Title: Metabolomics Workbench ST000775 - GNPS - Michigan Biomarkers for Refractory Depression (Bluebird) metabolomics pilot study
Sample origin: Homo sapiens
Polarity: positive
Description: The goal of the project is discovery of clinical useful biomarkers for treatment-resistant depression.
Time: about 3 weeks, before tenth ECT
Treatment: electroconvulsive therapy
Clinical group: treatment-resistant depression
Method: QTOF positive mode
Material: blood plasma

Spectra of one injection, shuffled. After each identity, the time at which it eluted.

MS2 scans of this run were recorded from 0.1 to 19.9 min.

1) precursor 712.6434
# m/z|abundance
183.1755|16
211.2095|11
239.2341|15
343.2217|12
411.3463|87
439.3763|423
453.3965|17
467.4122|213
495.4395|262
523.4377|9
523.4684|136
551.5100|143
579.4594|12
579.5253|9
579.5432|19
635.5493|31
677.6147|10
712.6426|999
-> [M+NH4]+ of TG 40:0, C43H82O6 (rule-based lipid annotation). Retention time: 9.5 min.

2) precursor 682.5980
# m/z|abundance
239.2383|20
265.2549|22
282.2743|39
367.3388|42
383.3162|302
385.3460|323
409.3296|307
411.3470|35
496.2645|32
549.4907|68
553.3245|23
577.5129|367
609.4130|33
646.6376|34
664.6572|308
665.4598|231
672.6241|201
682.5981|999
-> triacylglycerol; TG 38:1; C41H76O6; [M+NH4]+. Sum composition; the individual chains are not resolved. Retention time: 8.9 min.

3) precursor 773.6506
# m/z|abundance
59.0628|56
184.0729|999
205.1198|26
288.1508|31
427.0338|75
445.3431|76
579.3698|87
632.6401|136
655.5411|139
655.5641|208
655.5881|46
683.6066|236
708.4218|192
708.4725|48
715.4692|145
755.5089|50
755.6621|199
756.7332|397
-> Fragments are those of a sphingomyelin. Mass fits SM 39:1;O2, C44H89N2O6P, as [M+H]+. Retention time: 9.6 min.

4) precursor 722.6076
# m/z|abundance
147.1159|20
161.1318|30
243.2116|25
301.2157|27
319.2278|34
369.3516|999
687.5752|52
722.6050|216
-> Lipid CE 20:4;O2 (C47H76O4, [M+NH4]+); chains and positions are not fixed. Retention time: 8.8 min.

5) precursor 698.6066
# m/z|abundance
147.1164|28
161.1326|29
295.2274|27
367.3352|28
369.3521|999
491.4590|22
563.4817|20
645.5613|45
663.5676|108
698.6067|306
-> C45H80NO4+; most likely C45H76O4 as [M+NH4]+. No structure assigned. Class: Steroids and steroid derivatives. Retention time: 8.8 min.

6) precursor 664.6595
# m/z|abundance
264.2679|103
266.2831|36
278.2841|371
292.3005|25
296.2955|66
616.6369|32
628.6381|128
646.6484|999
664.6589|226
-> Composition C43H86NO3+; not identified further. Class: Sphingolipids. Retention time: 9.1 min.

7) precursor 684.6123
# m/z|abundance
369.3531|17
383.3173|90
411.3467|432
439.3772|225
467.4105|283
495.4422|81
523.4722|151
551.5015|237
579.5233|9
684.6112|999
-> Level 3: TG 38:0 | C41H78O6 | [M+NH4]+. Retention time: 9.2 min.

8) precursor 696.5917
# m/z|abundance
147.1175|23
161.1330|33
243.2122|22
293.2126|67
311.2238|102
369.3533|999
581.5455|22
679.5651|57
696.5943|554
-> C45H78NO4+; most likely C45H74O4 as [M+NH4]+. No structure assigned. Class: Steroids and steroid derivatives. Retention time: 9.3 min.

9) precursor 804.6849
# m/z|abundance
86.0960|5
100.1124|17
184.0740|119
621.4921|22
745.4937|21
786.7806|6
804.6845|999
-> Lipid: PC O-38:0 (C46H94NO7P, [M+H]+). Sum composition; the individual chains are not resolved. Retention time: 8.8 min.

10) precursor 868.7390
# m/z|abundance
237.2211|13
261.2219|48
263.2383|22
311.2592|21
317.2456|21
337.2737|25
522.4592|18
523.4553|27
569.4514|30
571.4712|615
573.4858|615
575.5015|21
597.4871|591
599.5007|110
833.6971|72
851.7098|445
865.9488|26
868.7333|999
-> triacylglycerol; TG 52:6; C55H94O6; [M+NH4]+. Retention time: 9.8 min.

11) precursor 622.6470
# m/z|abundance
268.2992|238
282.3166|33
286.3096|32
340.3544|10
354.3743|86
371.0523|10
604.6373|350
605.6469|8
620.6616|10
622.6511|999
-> C41H84NO2+; most likely C41H83NO2 as [M+H]+. No structure assigned. Class: Fatty Acyls. Retention time: 9.1 min.
Ranked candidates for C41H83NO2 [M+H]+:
  CCCCCCCCCCCCCCCCCCCCCCC(=O)NC(C)C(O)CCCCCCCCCCCCCCC (in silico), p=19%
  something else, p=81%

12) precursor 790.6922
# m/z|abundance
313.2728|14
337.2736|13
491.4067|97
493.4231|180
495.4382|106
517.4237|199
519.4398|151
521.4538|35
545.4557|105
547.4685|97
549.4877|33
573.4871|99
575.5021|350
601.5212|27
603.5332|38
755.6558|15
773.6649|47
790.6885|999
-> Level 3: TG 46:3 | C49H88O6 | [M+NH4]+. Retention time: 9.7 min.

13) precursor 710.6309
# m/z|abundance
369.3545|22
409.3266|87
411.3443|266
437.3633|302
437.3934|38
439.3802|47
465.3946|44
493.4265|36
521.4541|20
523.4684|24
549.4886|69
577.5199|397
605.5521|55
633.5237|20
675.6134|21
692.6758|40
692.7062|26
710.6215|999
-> triacylglycerol; TG 40:1; C43H80O6; [M+NH4]+. Retention time: 9.3 min.

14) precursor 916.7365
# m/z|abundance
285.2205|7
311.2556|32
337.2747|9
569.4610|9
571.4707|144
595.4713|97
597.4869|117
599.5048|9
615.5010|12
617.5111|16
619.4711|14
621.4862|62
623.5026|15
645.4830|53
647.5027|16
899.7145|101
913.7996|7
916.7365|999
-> Level 3: TG 56:10 | C59H94O6 | [M+NH4]+. Retention time: 9.8 min.

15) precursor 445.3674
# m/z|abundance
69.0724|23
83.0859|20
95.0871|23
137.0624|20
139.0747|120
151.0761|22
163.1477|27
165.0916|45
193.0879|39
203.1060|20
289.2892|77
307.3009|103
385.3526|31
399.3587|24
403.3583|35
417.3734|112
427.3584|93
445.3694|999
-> Composition C29H49O3+; not identified further. Retention time: 9.7 min.

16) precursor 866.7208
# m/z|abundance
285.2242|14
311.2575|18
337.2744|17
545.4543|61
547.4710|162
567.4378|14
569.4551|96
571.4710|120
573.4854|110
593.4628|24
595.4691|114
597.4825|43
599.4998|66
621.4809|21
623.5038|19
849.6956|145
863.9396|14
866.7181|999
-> Level 3: TG 52:7 | C55H92O6 | [M+NH4]+. Retention time: 9.7 min.

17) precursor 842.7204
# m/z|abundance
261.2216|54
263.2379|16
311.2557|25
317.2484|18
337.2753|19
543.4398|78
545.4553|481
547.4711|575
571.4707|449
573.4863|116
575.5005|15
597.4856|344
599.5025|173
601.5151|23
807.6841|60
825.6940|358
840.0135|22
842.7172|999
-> Level 3: TG 50:5 | C53H92O6 | [M+NH4]+. Retention time: 9.8 min.

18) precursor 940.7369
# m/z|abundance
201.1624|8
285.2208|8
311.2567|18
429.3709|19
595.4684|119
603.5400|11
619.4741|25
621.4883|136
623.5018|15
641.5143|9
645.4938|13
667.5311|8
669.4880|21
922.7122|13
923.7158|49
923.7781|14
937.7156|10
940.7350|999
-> Level 3: TG 58:12 | C61H94O6 | [M+NH4]+. Retention time: 9.7 min.

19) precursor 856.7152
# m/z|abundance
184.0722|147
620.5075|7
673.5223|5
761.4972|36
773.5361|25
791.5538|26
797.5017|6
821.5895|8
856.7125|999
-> ether phosphatidylcholine; PC O-42:2; C50H98NO7P; [M+H]+. Sum composition; the individual chains are not resolved. Retention time: 9.1 min.

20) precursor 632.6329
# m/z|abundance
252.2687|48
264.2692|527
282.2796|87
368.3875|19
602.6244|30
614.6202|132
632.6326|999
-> Composition C42H82NO2+; not identified further. Class: Sphingolipids. Retention time: 9.0 min.

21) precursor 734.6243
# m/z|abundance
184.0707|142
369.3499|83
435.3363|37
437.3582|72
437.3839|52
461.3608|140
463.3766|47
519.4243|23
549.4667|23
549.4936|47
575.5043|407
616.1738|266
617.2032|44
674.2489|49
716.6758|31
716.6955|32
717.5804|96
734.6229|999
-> Level 3: TG 42:3 | C45H80O6 | [M+NH4]+. Sum composition; the individual chains are not resolved. Retention time: 9.2 min.

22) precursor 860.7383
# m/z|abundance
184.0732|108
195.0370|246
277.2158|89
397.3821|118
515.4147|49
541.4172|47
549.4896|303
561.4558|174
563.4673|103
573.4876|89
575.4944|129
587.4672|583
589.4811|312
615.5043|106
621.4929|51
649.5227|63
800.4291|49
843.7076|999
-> Composition C53H98NO7+; not identified further. Class: Glycerolipids. Retention time: 9.2 min.

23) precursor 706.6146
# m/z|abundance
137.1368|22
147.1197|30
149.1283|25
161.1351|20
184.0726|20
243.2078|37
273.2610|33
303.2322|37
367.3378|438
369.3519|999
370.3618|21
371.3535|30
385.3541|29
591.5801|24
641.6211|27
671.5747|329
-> Lipid CE 20:4;O (C47H76O3, [M+NH4]+); chains and positions are not fixed. Retention time: 9.3 min.

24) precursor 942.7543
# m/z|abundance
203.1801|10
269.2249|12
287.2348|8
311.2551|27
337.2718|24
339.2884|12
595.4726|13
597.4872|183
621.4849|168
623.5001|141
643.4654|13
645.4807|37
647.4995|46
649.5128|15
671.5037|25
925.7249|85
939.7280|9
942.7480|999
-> The ion is best explained as C61H100NO6+. Retention time: 9.9 min.

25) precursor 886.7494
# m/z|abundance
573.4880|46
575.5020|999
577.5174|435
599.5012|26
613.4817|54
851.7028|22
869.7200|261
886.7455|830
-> Best ion formula, uncertain: C55H100NO7+. Retention time: 9.8 min.

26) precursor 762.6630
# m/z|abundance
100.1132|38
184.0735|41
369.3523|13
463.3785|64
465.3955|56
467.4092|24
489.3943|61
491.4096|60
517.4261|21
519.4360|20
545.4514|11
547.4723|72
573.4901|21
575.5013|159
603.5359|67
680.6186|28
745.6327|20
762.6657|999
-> Composition C47H88NO6+; not identified further. Class: Glycerolipids. Retention time: 9.4 min.

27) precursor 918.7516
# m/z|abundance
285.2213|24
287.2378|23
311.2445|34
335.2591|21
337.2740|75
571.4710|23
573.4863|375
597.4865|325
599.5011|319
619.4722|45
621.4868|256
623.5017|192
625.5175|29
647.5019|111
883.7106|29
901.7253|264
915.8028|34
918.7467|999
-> [M+NH4]+ of TG 56:9, C59H96O6 (rule-based lipid annotation). Retention time: 9.9 min.

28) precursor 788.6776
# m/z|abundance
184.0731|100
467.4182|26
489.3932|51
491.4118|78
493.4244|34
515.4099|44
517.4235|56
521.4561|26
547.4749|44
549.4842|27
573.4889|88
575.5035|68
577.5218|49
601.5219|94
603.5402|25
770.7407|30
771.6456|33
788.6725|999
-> triacylglycerol; TG 46:4; C49H86O6; [M+NH4]+. Retention time: 9.5 min.
